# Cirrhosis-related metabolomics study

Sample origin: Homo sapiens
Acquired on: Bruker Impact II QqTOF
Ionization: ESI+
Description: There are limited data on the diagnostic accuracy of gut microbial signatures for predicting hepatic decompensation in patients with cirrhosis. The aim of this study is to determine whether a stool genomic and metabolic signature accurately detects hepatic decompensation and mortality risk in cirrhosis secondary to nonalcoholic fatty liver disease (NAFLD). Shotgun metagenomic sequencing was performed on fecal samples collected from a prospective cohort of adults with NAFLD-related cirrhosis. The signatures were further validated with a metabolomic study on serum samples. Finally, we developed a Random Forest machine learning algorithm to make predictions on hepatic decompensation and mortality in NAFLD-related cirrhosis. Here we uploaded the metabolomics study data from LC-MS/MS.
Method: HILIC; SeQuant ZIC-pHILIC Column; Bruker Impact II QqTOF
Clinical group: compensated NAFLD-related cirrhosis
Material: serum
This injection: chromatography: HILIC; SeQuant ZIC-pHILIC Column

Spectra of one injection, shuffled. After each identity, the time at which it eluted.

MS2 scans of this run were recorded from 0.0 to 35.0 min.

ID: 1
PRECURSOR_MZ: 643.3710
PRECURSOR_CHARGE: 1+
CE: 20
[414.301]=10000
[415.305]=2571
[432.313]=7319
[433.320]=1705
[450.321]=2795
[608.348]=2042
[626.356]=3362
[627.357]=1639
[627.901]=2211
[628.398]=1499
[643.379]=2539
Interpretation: Likely formula C32H51NO11 ([M+NH4]+, ion C32H55N2O11+). Likely class: Steroids and steroid derivatives. Estimated probability 0.93. Observed at 6.7 min.
Chance of each structure for C32H51NO11 [M+NH4]+: 0.50 Glycochenodeoxycholic acid 3-glucuronide, CC(CCC(=O)NCC(=O)O)C1CCC2C3C(O)CC4CC(OC5OC(C(=O)O)C(O)C(O)C5O)CCC4(C)C3CCC12C; 0.03 CC(CCC(=O)NCC(=O)O)C1CCC2C3CCC4CC(OC5OC(C(=O)O)C(O)C(O)C5O)CCC4(C)C3CC(O)C12C (in silico); 0.47 other
Peak formulas, by exact mass: 643.379: precursor; 626.356: C32H52NO11+ (loss of NH3); 608.348: C32H50NO10+ (loss of H2O + NH3); 450.321: C26H44NO5+ (loss of C6H11NO6); 432.313: C26H42NO4+; 414.301: C26H40NO3+

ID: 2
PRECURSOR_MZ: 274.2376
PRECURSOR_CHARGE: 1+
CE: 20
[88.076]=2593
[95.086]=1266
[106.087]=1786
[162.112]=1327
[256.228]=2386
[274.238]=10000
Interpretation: Likely formula C15H31NO3 ([M+H]+, ion C15H32NO3+). Likely class: Fatty Acyls. Estimated probability 0.86. Observed at 9.6 min.
Chance of each structure for C15H31NO3 [M+H]+: 0.36 N,N-bis(2-hydroxyethyl)undecanamide, CCCCCCCCCCC(=O)N(CCO)CCO; 0.64 other
Peak formulas, by exact mass: 274.238: precursor; 256.228: C15H30NO2+ (loss of H2O); 162.112: C7H16NO3+ (loss of C8H16); 106.087: C4H12NO2+ (loss of C11H20O); 95.086: C7H11+ (loss of C8H21NO3); 88.076: C4H10NO+ (loss of C11H22O2)

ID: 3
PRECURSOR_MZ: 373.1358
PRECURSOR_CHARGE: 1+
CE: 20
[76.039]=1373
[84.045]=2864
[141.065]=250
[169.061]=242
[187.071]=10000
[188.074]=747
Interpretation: Ion formula C14H21N4O8+; adduct and structure open. Likely class: Carboxylic acids and derivatives. This ion alone may not settle the call. Estimated probability 0.97. Observed at 8.0 min.
Peak formulas, by exact mass: 187.071: C7H11N2O4+ (loss of C7H10N2O4); 84.045: C4H6NO+; 76.039: C2H6NO2+

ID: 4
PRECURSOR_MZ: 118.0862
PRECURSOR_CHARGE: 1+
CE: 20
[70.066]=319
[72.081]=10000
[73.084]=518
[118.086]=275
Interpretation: Ion formula C5H12NO2+; adduct and structure open. Likely class: Carboxylic acids and derivatives. Estimated probability 0.99. Observed at 9.4 min.
Peak formulas, by exact mass: 118.086: precursor; 72.081: C4H10N+ (loss of CH2O2)

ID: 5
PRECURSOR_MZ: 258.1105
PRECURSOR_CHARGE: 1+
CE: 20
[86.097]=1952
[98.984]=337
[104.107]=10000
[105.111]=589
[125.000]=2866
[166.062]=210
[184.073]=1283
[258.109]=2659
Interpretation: [M+H]+, C8H20NO6P, C[N+](C)(C)CCOP(=O)([O-])OCC(O)CO, Glycero-3-phosphocholine [level 2]. Belongs to Lipids and lipid-like molecules / Glycerophospholipids. Observed at 9.5 min.
Peak formulas, by exact mass: 258.109: precursor; 184.073: C5H15NO4P+ (loss of C3H6O2); 166.062: C5H13NO3P+ (loss of C3H8O3); 125.000: C2H6O4P+ (loss of C6H15NO2); 104.107: C5H14NO+ (loss of C3H7O5P); 98.984: H4O4P+ (loss of C8H17NO2); 86.097: C5H12N+ (loss of C3H9O6P)

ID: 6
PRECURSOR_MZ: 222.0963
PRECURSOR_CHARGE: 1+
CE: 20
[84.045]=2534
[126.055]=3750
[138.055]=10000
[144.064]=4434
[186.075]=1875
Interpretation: N-acetylglucosamine, C8H15NO6, [M+H]+, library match (level 2). SMILES O1C(O)C(NC(C)=O)C(O)C(O)C1CO Could also be N-Acetyl-D-Mannosamine (CC(O)=NC(C=O)C(O)C(O)C(O)CO). (Organic oxygen compounds / Organooxygen compounds). Observed at 8.2 min.
Peak formulas, by exact mass: 186.075: C8H12NO4+ (loss of 2 H2O); 144.064: C6H10NO3+ (loss of C2H6O3); 138.055: C7H8NO2+ (loss of CH8O4); 126.055: C6H8NO2+ (loss of C2H8O4); 84.045: C4H6NO+ (loss of C4H10O5)

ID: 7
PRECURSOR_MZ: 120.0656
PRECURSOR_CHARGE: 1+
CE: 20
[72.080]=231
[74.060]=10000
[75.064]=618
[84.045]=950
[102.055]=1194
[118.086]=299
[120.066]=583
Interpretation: Ion formula C4H10NO3+; adduct and structure open. Likely class: Carboxylic acids and derivatives. Estimated probability 1.00. Observed at 9.9 min.
Peak formulas, by exact mass: 120.066: precursor; 102.055: C4H8NO2+ (loss of H2O); 84.045: C4H6NO+ (loss of 2 H2O); 74.060: C3H8NO+ (loss of CH2O2)

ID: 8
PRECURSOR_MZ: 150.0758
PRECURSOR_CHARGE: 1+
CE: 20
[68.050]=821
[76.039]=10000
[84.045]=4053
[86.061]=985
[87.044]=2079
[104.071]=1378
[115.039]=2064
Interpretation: Likely formula C5H11NO4 ([M+H]+, ion C5H12NO4+). Likely class: Carboxylic acids and derivatives. Estimated probability 0.78. Observed at 10.4 min.
Chance of each structure for C5H11NO4 [M+H]+: 0.41 2-[[(2R)-1,1-dihydroxypropan-2-yl]amino]acetic acid, CC(NCC(=O)O)C(O)O; 0.08 1,3-dihydroxypropan-2-yl 2-aminoacetate, NCC(=O)OC(CO)CO; 0.04 2-amino-4,4-dihydroxy-3-methylbutanoic acid, CC(C(O)O)C(N)C(=O)O; 0.47 other
Peak formulas, by exact mass: 115.039: C5H7O3+ (loss of H2O + NH3); 104.071: C4H10NO2+ (loss of CH2O2); 87.044: C4H7O2+ (loss of CH5NO2); 86.061: C4H8NO+ (loss of CH2O2 + H2O); 84.045: C4H6NO+ (loss of CH6O3); 76.039: C2H6NO2+ (loss of C3H6O2); 68.050: C4H6N+ (loss of CH6O4)

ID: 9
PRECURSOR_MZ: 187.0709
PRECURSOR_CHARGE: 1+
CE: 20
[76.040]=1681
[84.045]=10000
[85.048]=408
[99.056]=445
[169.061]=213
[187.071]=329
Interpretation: Ion formula C7H11N2O4+; adduct and structure open. Likely class: Carboxylic acids and derivatives. Estimated probability 1.00. Observed at 8.1 min.
Peak formulas, by exact mass: 187.071: precursor; 99.056: C4H7N2O+ (loss of C3H4O3); 84.045: C4H6NO+ (loss of C3H5NO3); 76.040: C2H6NO2+ (loss of C5H5NO2)

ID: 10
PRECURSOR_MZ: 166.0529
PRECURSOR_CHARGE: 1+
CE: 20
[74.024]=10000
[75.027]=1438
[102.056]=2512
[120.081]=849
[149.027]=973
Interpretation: Level 2: Methionine sulfoxide | C5H11NO3S | [M+H]+ | CS(=O)CCC(N)C(=O)O. Compound class: Organic acids and derivatives / Carboxylic acids and derivatives. Observed at 9.8 min.
Peak formulas, by exact mass: 149.027: C5H9O3S+ (loss of NH3); 102.056: C4H8NO2+ from *CCC(N)C(=O)O; 74.024: C2H4NO2+ (loss of C3H8OS)

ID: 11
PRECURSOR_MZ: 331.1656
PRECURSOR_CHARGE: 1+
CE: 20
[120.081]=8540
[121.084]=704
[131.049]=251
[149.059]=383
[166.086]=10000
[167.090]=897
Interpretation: Ion formula C18H23N2O4+; adduct and structure open. Likely class: Carboxylic acids and derivatives. Estimated probability 1.00. Observed at 8.9 min.
Peak formulas, by exact mass: 166.086: C9H12NO2+ (loss of C9H11NO2); 120.081: C8H10N+

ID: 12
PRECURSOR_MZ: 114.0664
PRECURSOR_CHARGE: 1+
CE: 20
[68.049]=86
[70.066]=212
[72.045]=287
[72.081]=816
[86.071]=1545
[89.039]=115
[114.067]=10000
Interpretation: Likely formula C4H7N3O ([M+H]+, ion C4H8N3O+). Estimated probability 0.99. Observed at 9.5 min.
Chance of each structure: 0.11 Creatinine, CN1CC(=O)NC1=N as [M+H]+; 0.03 Creatine, CN(CC(=O)O)C(=N)N as [M+H-H2O]+; 0.86 other
Peak formulas, by exact mass: 114.067: precursor; 86.071: C3H8N3+ (loss of CO); 72.045: C3H6NO+ (loss of CH2N2)

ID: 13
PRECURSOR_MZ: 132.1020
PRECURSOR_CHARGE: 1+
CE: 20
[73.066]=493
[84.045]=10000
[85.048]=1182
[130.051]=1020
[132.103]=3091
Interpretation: Ion formula C6H14NO2+; adduct and structure open. Estimated probability 0.93. Observed at 7.8 min.
Chance of each structure for C6H13NO2 [M+H]+: 0.13 Leucine, CC(C)CC(N)C(=O)O; 0.06 Aminocaproic acid, NCCCCCC(=O)O; 0.05 Isoleucine, CCC(C)C(N)C(=O)O; 0.76 other
Peak formulas, by exact mass: 132.103: precursor; 84.045: C4H6NO+ (loss of C2H8O); 73.066: C4H9O+ (loss of C2H5NO)

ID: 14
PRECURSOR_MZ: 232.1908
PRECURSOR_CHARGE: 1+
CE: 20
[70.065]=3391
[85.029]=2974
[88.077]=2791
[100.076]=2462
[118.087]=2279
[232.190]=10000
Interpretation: Ion formula C12H26NO3+; adduct and structure open. Estimated probability 0.93. Observed at 9.6 min.
Peak formulas, by exact mass: 232.190: precursor; 118.087: C5H12NO2+ (loss of C7H14O); 100.076: C5H10NO+ (loss of C7H16O2); 88.077: C4H10NO+ (loss of C8H16O2); 85.029: C4H5O2+ (loss of C8H21NO); 70.065: C4H8N+ (loss of C8H18O3)

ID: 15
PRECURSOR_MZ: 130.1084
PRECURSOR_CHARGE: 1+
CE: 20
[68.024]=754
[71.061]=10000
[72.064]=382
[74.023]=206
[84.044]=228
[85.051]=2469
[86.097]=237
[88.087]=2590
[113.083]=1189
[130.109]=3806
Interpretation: Likely formula C4H11N5 ([M+H]+, ion C4H12N5+). Likely class: Organonitrogen compounds. Estimated probability 1.00. Observed at 10.4 min.
Peak formulas, by exact mass: 130.109: precursor; 113.083: C4H9N4+ (loss of NH3); 88.087: C3H10N3+ (loss of CH2N2); 71.061: C3H7N2+ (loss of CH5N3)

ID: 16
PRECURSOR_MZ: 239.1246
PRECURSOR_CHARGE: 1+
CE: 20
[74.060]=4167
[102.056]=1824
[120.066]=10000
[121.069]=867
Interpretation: Ion formula C8H19N2O6+; adduct and structure open. Likely class: Carboxylic acids and derivatives. Estimated probability 0.99. Observed at 10.0 min.
Peak formulas, by exact mass: 120.066: C4H10NO3+ (loss of C4H9NO3); 102.056: C4H8NO2+ (loss of C4H11NO4); 74.060: C3H8NO+ (loss of C5H11NO5)

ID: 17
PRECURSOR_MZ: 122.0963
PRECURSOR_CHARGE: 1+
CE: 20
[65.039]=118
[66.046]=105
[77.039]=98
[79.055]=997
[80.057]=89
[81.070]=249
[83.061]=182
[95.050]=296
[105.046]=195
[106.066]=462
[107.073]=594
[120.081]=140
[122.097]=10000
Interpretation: Likely formula C8H11N ([M+H]+, ion C8H12N+). Estimated probability 0.87. Observed at 9.6 min.
Chance of each structure for C8H11N [M+H]+: 0.21 2,4,6-Trimethylpyridine, Cc1cc(C)nc(C)c1; 0.04 3,5-Xylidine, Cc1cc(C)cc(N)c1; 0.03 2,3-Xylidine, Cc1cccc(N)c1C; 0.03 2,4-Dimethylaniline, Cc1ccc(N)c(C)c1; 0.69 other
Peak formulas, by exact mass: 122.097: precursor; 106.066: C7H8N+ (loss of CH4); 81.070: C6H9+ (loss of C2H3N); 79.055: C6H7+ (loss of C2H5N); 77.039: C6H5+ (loss of C2H7N); 65.039: C5H5+ (loss of C3H7N)

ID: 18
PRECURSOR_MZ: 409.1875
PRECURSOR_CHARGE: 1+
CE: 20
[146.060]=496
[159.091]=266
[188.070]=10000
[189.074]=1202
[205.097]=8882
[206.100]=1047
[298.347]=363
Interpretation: Ion formula C22H25N4O4+; adduct and structure open. Likely class: Indoles and derivatives. Estimated probability 0.99. Observed at 9.5 min.
Peak formulas, by exact mass: 205.097: C11H13N2O2+; 188.070: C11H10NO2+; 146.060: C9H8NO+

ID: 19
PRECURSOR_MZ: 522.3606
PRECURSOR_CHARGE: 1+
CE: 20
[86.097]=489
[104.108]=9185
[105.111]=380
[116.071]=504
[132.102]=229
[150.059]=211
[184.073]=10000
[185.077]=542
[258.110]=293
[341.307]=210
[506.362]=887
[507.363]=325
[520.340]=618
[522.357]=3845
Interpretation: [M+H]+ of LPC 18:1, C26H52NO7P; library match, given at the level the spectrum supports. (lysophosphatidylcholine). Observed at 9.2 min.
Peak formulas, by exact mass: 522.357: precursor; 184.073: C5H15NO4P+; 104.108: C5H14NO+; 86.097: C5H12N+

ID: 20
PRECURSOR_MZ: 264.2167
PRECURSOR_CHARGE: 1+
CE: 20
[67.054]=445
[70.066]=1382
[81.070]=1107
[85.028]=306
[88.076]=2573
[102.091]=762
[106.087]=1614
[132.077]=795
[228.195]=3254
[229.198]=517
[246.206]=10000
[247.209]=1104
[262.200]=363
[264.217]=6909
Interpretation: Tentative composition C13H30NO4+. Estimated probability 0.59. Observed at 9.6 min.
Peak formulas, by exact mass: 264.217: precursor; 246.206: C13H28NO3+ (loss of H2O); 228.195: C13H26NO2+ (loss of 2 H2O); 106.087: C4H12NO2+ (loss of C9H18O2); 102.091: C5H12NO+ (loss of C8H18O3); 88.076: C4H10NO+ (loss of C9H20O3); 81.070: C6H9+ (loss of C7H21NO4); 70.066: C4H8N+ (loss of C9H22O4); 67.054: C5H7+ (loss of C8H23NO4)

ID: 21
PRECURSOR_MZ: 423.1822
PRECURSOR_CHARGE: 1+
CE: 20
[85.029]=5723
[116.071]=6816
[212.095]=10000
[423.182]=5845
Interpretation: Ion formula C14H35N2O8S2+; adduct and structure open. This ion alone may not settle the call. Estimated probability 0.91. Observed at 9.1 min.
Peak formulas, by exact mass: 423.182: precursor; 116.071: C5H10NO2+; 85.029: C4H5O2+

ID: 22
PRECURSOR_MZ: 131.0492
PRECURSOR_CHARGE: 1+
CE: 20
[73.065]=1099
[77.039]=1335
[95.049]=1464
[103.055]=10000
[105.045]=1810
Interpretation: Ion formula C9H7O+; adduct and structure open. Estimated probability 1.00. Observed at 8.9 min.
Peak formulas, by exact mass: 103.055: C8H7+ (loss of CO); 77.039: C6H5+ (loss of C3H2O)

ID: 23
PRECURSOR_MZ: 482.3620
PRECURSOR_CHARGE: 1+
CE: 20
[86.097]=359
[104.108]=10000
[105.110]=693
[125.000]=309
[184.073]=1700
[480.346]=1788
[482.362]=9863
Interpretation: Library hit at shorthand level: LPC O-16:0 | C24H52NO6P | [M+H]+. Class: ether lysophosphatidylcholine. Observed at 7.7 min.
Peak formulas, by exact mass: 482.362: precursor; 184.073: C5H15NO4P+; 125.000: C2H6O4P+; 104.108: C5H14NO+; 86.097: C5H12N+

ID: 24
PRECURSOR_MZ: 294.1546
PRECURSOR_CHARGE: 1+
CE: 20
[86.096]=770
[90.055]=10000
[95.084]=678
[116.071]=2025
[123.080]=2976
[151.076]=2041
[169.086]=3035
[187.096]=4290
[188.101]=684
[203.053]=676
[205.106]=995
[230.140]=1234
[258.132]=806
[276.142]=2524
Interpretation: Tentative composition C12H24NO7+. Estimated probability 0.59. Observed at 9.9 min.
Peak formulas, by exact mass: 276.142: C12H22NO6+ (loss of H2O); 258.132: C12H20NO5+ (loss of 2 H2O); 230.140: C11H20NO4+ (loss of CH2O2 + H2O); 205.106: C9H17O5+ (loss of C3H7NO2); 187.096: C9H15O4+ (loss of C3H9NO3); 169.086: C9H13O3+ (loss of C3H11NO4); 151.076: C9H11O2+ (loss of C3H13NO5); 123.080: C8H11O+ (loss of C4H13NO6); 116.071: C5H10NO2+ (loss of C7H14O5); 95.084: C7H11+ (loss of C5H13NO7); 90.055: C3H8NO2+; 86.096: C5H12N+

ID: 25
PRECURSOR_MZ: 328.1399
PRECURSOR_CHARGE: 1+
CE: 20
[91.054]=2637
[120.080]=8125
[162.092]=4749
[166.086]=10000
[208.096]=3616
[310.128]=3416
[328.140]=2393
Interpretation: Likely formula C15H21NO7 ([M+H]+, ion C15H22NO7+). Likely class: Carboxylic acids and derivatives. Estimated probability 0.99. Observed at 7.9 min.
Chance of each structure for C15H21NO7 [M+H]+: 0.20 O=C(O)C(Cc1ccccc1)NC1OC(CO)C(O)C(O)C1O (in silico); 0.80 other
Peak formulas, by exact mass: 328.140: precursor; 310.128: C15H20NO6+ (loss of H2O); 208.096: C11H14NO3+ (loss of C4H8O4); 166.086: C9H12NO2+ (loss of C6H10O5); 162.092: C10H12NO+ (loss of C5H10O6); 120.080: C8H10N+; 91.054: C7H7+

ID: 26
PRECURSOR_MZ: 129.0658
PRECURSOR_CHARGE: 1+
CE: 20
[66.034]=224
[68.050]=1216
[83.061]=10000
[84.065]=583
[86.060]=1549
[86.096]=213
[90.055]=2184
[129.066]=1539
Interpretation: Likely formula C5H8N2O2 ([M+H]+, ion C5H9N2O2+). Likely class: Carboxylic acids and derivatives. Estimated probability 0.94. Observed at 9.8 min.
Chance of each structure for C5H8N2O2 [M+H]+: 0.21 2-Amino-4-cyanobutanoic acid, N#CCCC(N)C(=O)O; 0.07 1,4,5,6-tetrahydropyridazine-6-carboxylic acid, O=C(O)C1CCC=NN1; 0.05 3-methyl-4,5-dihydro-1H-pyrazole-5-carboxylic acid, CC1=NNC(C(=O)O)C1; 0.67 other
Peak formulas, by exact mass: 129.066: precursor; 90.055: C3H8NO2+ (loss of C2HN); 86.060: C4H8NO+ (loss of HNCO); 83.061: C4H7N2+ (loss of CH2O2); 68.050: C4H6N+ (loss of CH3NO2)

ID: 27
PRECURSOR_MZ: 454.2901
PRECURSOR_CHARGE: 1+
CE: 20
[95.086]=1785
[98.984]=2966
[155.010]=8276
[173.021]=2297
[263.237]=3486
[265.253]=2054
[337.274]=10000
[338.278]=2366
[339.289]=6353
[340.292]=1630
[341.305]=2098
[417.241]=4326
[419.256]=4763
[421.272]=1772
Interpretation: Ion formula C21H45NO7P+; adduct and structure open. Likely class: Glycerophospholipids. Estimated probability 0.90. Observed at 7.0 min.
Peak formulas, by exact mass: 419.256: C21H40O6P+ (loss of H2O + NH3); 265.253: C18H33O+ (loss of C3H12NO6P); 263.237: C18H31O+ (loss of C3H14NO6P); 173.021: C3H10O6P+; 155.010: C3H8O5P+; 98.984: H4O4P+; 95.086: C7H11+

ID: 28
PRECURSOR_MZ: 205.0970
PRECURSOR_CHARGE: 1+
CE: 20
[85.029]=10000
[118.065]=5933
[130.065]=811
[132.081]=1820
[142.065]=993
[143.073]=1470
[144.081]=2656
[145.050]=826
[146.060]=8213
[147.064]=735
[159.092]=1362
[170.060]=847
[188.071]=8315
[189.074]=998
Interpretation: Ion formula C11H13N2O2+; adduct and structure open. Likely class: Indoles and derivatives. Estimated probability 1.00. Observed at 9.5 min.
Peak formulas, by exact mass: 188.071: C11H10NO2+ (loss of NH3); 170.060: C11H8NO+ (loss of H2O + NH3); 159.092: C10H11N2+ (loss of CH2O2); 146.060: C9H8NO+ (loss of C2H5NO); 144.081: C10H10N+ (loss of CH3NO2); 142.065: C10H8N+ (loss of CH5NO2); 132.081: C9H10N+ (loss of C2H3NO2); 130.065: C9H8N+ (loss of C2H5NO2); 118.065: C8H8N+ (loss of C3H5NO2); 85.029: C4H5O2+ (loss of C7H8N2)
